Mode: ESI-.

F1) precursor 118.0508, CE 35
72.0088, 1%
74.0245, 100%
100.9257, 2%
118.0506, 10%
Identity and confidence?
C4H9NO3, seen as [M-H]-; assigned to threonine, CC(O)C(N)C(=O)O. Likely class: Carboxylic acids and derivatives. It comes off at 0.7 min.
Fragment ions: 118.0506 = C4H8NO3- (precursor) | 74.0245 = C2H4NO2- glycinate
Candidates for C4H9NO3 [M-H]-, with the chance of each: threonine, CC(O)C(N)C(=O)O, p=91% | none of these, p=9%

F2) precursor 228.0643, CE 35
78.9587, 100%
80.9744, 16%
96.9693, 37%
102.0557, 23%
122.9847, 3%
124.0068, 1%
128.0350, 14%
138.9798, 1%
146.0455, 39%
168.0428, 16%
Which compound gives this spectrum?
Composition C6H15NO6P-; not identified further. It comes off at 0.8 min.
Fragment ions: 168.0428 = C4H11NO4P- loss of C2H4O2 | 128.0350 = C5H6NO3- | 102.0557 = C4H8NO2- | 96.9693 = H2O4P- | 80.9744 = H2O3P- | 78.9587 = O3P-

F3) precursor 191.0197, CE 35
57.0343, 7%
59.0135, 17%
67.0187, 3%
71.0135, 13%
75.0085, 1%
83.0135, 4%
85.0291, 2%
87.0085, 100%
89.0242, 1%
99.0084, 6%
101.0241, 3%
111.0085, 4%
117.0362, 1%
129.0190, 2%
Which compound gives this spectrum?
Likely formula C6H8O7 ([M-H]-, ion C6H7O7-). It comes off at 0.8 min.
Fragment ions: 99.0084 = C4H3O3- loss of C2H4O4 | 87.0085 = C3H3O3- | 71.0135 = C3H3O2- | 59.0135 = C2H3O2- | 57.0343 = C3H5O-
Candidates for C6H8O7 [M-H]-, with the chance of each: O=C(O)C(=O)C(=O)C(O)C(O)CO, p=38% | none of these, p=62%

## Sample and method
Sample origin: Homo sapiens
MS platform: Thermo Fusion Tribrid Orbitrap
Preparation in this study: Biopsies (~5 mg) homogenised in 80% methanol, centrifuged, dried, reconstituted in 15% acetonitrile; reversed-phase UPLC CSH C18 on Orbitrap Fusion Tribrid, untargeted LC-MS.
Material: colon biopsy
Treatment: none (non-IBD control)
Clinical group: non-IBD control
Sample: chromatography: Reversed phase; ACQUITY UPLC CSH C18 (100 x 1 mm, 1.7 um); sample source: Biopsy
Study: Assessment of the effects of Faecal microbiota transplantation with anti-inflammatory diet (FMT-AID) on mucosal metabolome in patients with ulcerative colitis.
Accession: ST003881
